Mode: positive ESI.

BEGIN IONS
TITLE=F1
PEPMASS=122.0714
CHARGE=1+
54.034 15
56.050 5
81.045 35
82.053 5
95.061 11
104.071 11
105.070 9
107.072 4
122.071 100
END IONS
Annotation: Ion formula C6H8N3+; adduct and structure open. (p = 1.00). Retention time: 9.8 min.
Peak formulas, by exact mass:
- 122.071 = C6H8N3+ precursor
- 95.061 = C5H7N2+ (HCN lost)
- 81.045 = C4H5N2+ (C2H3N lost)
- 56.050 = C3H6N+ (C3H2N2 lost)
- 54.034 = C3H4N+ (C3H4N2 lost)

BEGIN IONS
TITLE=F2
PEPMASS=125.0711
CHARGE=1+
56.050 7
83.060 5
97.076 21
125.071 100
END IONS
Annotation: C6H9N2O+; most likely C6H8N2O as [M+H]+. No structure assigned. (p = 0.97). Retention time: 9.6 min.
Peak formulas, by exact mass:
- 125.071 = C6H9N2O+ precursor
- 97.076 = C5H9N2+ (CO lost)
- 83.060 = C4H7N2+ (C2H2O lost)
- 56.050 = C3H6N+ (C3H3NO lost)

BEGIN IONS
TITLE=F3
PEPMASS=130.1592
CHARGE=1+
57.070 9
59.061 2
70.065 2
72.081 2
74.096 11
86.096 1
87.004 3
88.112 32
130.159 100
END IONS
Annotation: Ion formula C8H20N+; adduct and structure open. Class: Organonitrogen compounds. (p = 1.00). Retention time: 9.6 min.
Peak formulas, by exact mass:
- 130.159 = C8H20N+ precursor
- 88.112 = C5H14N+ (C3H6 lost)
- 74.096 = C4H12N+ (C4H8 lost)
- 72.081 = C4H10N+ (C4H10 lost)
- 57.070 = C4H9+ (C4H11N lost)

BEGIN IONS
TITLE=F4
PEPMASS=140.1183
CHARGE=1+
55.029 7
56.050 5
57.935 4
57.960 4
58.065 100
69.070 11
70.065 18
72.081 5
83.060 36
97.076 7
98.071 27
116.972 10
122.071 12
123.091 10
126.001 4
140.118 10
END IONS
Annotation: C7H14N3+; most likely C7H13N3 as [M+H]+. No structure assigned. (p = 0.96). Retention time: 9.8 min.
Chance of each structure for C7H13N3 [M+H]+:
- Triazabicyclodecene, C1CN=C2NCCCN2C1 (23%)
- none of these (77%)
Peak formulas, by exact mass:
- 140.118 = C7H14N3+ precursor
- 123.091 = C7H11N2+ (NH3 lost)
- 98.071 = C4H8N3+ (C3H6 lost)
- 97.076 = C5H9N2+ (C2H5N lost)
- 83.060 = C4H7N2+ (C3H7N lost)
- 72.081 = C4H10N+ (C3H4N2 lost)
- 70.065 = C4H8N+ (C3H6N2 lost)
- 69.070 = C5H9+ (C2H5N3 lost)
- 58.065 = C3H8N+ (C4H6N2 lost)
- 56.050 = C3H6N+ (C4H8N2 lost)
- 55.029 = C2H3N2+ (C5H11N lost)

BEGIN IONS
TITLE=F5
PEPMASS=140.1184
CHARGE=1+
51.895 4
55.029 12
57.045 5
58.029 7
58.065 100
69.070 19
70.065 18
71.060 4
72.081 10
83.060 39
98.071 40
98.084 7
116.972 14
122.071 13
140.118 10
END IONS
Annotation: C7H14N3+; most likely C7H13N3 as [M+H]+. No structure assigned. (p = 0.95). Retention time: 9.6 min.
Chance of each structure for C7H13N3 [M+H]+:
- Triazabicyclodecene, C1CN=C2NCCCN2C1 (23%)
- none of these (77%)
Peak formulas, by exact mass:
- 140.118 = C7H14N3+ precursor
- 98.071 = C4H8N3+ (C3H6 lost)
- 83.060 = C4H7N2+ (C3H7N lost)
- 72.081 = C4H10N+ (C3H4N2 lost)
- 71.060 = C3H7N2+ (C4H7N lost)
- 70.065 = C4H8N+ (C3H6N2 lost)
- 69.070 = C5H9+ (C2H5N3 lost)
- 58.065 = C3H8N+ (C4H6N2 lost)
- 57.045 = C2H5N2+ (C5H9N lost)
- 55.029 = C2H3N2+ (C5H11N lost)

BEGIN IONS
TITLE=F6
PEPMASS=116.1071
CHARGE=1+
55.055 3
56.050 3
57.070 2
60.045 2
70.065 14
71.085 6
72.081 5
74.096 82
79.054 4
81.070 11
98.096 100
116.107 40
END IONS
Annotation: Ion formula C6H14NO+; adduct and structure open. (p = 1.00). Retention time: 9.8 min.
Peak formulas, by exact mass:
- 116.107 = C6H14NO+ precursor
- 98.096 = C6H12N+ (H2O lost)
- 81.070 = C6H9+ (H2O + NH3 lost)
- 74.096 = C4H12N+ (C2H2O lost)
- 72.081 = C4H10N+ (C2H4O lost)
- 71.085 = C5H11+ (CH3NO lost)
- 70.065 = C4H8N+ (C2H6O lost)

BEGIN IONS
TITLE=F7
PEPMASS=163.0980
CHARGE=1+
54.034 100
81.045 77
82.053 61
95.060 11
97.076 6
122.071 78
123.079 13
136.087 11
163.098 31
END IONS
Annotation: Ion formula C8H11N4+; adduct and structure open. (p = 1.00). Retention time: 9.6 min.
Peak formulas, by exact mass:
- 163.098 = C8H11N4+ precursor
- 136.087 = C7H10N3+ (HCN lost)
- 122.071 = C6H8N3+ (C2H3N lost)
- 97.076 = C5H9N2+ (C3H2N2 lost)
- 95.060 = C5H7N2+ (C3H4N2 lost)
- 81.045 = C4H5N2+ (C4H6N2 lost)
- 54.034 = C3H4N+

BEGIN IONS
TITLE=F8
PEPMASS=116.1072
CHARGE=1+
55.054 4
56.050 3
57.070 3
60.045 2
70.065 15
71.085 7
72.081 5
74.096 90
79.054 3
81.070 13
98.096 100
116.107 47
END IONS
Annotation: Ion formula C6H14NO+; adduct and structure open. (p = 1.00). Retention time: 9.7 min.
Peak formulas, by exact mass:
- 116.107 = C6H14NO+ precursor
- 98.096 = C6H12N+ (H2O lost)
- 81.070 = C6H9+ (H2O + NH3 lost)
- 74.096 = C4H12N+ (C2H2O lost)
- 72.081 = C4H10N+ (C2H4O lost)
- 71.085 = C5H11+ (CH3NO lost)
- 70.065 = C4H8N+ (C2H6O lost)

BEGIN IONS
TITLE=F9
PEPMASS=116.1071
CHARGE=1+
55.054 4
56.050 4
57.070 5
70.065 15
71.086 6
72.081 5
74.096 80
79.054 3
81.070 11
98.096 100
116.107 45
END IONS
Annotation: Ion formula C6H14NO+; adduct and structure open. (p = 1.00). Retention time: 9.7 min.
Peak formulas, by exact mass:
- 116.107 = C6H14NO+ precursor
- 98.096 = C6H12N+ (H2O lost)
- 81.070 = C6H9+ (H2O + NH3 lost)
- 74.096 = C4H12N+ (C2H2O lost)
- 72.081 = C4H10N+ (C2H4O lost)
- 71.086 = C5H11+ (CH3NO lost)
- 70.065 = C4H8N+ (C2H6O lost)
- 57.070 = C4H9+ (C2H5NO lost)

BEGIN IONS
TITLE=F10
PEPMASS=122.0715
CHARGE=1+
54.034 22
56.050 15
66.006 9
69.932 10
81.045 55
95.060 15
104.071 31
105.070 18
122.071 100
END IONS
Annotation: Ion formula C6H8N3+; adduct and structure open. (p = 1.00). Retention time: 9.8 min.
Peak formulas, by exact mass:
- 122.071 = C6H8N3+ precursor
- 95.060 = C5H7N2+ (HCN lost)
- 81.045 = C4H5N2+ (C2H3N lost)
- 56.050 = C3H6N+ (C3H2N2 lost)
- 54.034 = C3H4N+ (C3H4N2 lost)

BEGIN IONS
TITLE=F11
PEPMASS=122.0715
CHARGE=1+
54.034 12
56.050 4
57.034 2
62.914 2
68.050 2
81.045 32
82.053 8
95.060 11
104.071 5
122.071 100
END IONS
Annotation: Ion formula C6H8N3+; adduct and structure open. (p = 1.00). Retention time: 9.7 min.
Peak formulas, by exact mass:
- 122.071 = C6H8N3+ precursor
- 95.060 = C5H7N2+ (HCN lost)
- 81.045 = C4H5N2+ (C2H3N lost)
- 68.050 = C4H6N+ (C2H2N2 lost)
- 56.050 = C3H6N+ (C3H2N2 lost)
- 54.034 = C3H4N+ (C3H4N2 lost)

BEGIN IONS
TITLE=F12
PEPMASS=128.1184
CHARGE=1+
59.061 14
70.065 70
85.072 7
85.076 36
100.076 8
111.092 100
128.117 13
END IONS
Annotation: C6H14N3+; most likely C6H13N3 as [M+H]+. No structure assigned. (p = 0.89). Retention time: 9.7 min.
Chance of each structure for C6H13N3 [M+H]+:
- 2-(2-methyl-4,5-dihydroimidazol-1-yl)ethanamine, CC1=NCCN1CCN (23%)
- (2-methyl-1,4,5,6-tetrahydropyrimidin-6-yl)methanamine, CC1=NCCC(CN)N1 (6%)
- 2,6-dimethyl-1,4,5,6-tetrahydropyrimidin-4-amine, CC1=NC(N)CC(C)N1 (4%)
- none of these (67%)
Peak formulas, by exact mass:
- 128.117 = C6H14N3+ precursor
- 111.092 = C6H11N2+ (NH3 lost)
- 85.076 = C4H9N2+ (C2H5N lost)
- 70.065 = C4H8N+ (C2H6N2 lost)
- 59.061 = C2H7N2+ (C4H7N lost)

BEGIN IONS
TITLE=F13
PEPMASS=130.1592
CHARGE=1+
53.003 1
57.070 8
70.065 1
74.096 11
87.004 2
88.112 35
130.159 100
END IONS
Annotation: Ion formula C8H20N+; adduct and structure open. Class: Organonitrogen compounds. (p = 1.00). Retention time: 9.8 min.
Peak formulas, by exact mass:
- 130.159 = C8H20N+ precursor
- 88.112 = C5H14N+ (C3H6 lost)
- 74.096 = C4H12N+ (C4H8 lost)
- 57.070 = C4H9+ (C4H11N lost)

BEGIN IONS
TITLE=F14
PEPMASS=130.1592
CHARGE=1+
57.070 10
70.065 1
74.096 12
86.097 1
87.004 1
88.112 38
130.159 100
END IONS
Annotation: Ion formula C8H20N+; adduct and structure open. Class: Organonitrogen compounds. (p = 1.00). Retention time: 9.7 min.
Peak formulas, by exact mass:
- 130.159 = C8H20N+ precursor
- 88.112 = C5H14N+ (C3H6 lost)
- 74.096 = C4H12N+ (C4H8 lost)
- 57.070 = C4H9+ (C4H11N lost)

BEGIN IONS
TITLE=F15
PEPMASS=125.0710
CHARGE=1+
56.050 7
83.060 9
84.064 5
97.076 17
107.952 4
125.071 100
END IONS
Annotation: Ion formula C6H9N2O+; adduct and structure open. (p = 0.99). Retention time: 9.7 min.
Peak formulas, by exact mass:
- 125.071 = C6H9N2O+ precursor
- 97.076 = C5H9N2+ (CO lost)
- 83.060 = C4H7N2+ (C2H2O lost)
- 56.050 = C3H6N+ (C3H3NO lost)

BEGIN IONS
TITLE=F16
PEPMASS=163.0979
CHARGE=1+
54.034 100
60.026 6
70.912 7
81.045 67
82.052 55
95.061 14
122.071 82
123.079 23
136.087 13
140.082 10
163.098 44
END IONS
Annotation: Ion formula C8H11N4+; adduct and structure open. (p = 1.00). Retention time: 9.7 min.
Peak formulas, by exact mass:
- 163.098 = C8H11N4+ precursor
- 136.087 = C7H10N3+ (HCN lost)
- 122.071 = C6H8N3+ (C2H3N lost)
- 95.061 = C5H7N2+ (C3H4N2 lost)
- 81.045 = C4H5N2+ (C4H6N2 lost)
- 54.034 = C3H4N+

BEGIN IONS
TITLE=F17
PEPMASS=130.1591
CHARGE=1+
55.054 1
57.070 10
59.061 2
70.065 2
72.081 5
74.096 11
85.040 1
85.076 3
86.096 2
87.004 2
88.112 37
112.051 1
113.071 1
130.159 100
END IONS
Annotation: Ion formula C8H20N+; adduct and structure open. Class: Organonitrogen compounds. (p = 1.00). Retention time: 9.7 min.
Peak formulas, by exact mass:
- 130.159 = C8H20N+ precursor
- 88.112 = C5H14N+ (C3H6 lost)
- 86.096 = C5H12N+ (C3H8 lost)
- 74.096 = C4H12N+ (C4H8 lost)
- 72.081 = C4H10N+ (C4H10 lost)
- 57.070 = C4H9+ (C4H11N lost)

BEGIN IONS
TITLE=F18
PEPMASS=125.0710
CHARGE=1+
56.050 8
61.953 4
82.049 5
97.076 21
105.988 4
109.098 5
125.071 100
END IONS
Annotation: C6H9N2O+; most likely C6H8N2O as [M+H]+. No structure assigned. (p = 0.96). Retention time: 9.8 min.
Chance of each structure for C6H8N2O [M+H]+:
- 5-ethenyl-2-methyl-4H-pyrazol-3-one, C=CC1=NN(C)C(=O)C1 (11%)
- N,3-dimethyl-5-methylidene-1,2-oxazol-4-imine, C=C1ON=C(C)C1=NC (9%)
- 2-hydroxy-3,6-dimethylpyrazine, Cc1cnc(C)c(=O)[nH]1 (6%)
- none of these (74%)
Peak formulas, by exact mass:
- 125.071 = C6H9N2O+ precursor
- 97.076 = C5H9N2+ (CO lost)
- 56.050 = C3H6N+ (C3H3NO lost)

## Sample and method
Organism or sample type: Mus musculus
Mass spectrometer: Q Exactive
Study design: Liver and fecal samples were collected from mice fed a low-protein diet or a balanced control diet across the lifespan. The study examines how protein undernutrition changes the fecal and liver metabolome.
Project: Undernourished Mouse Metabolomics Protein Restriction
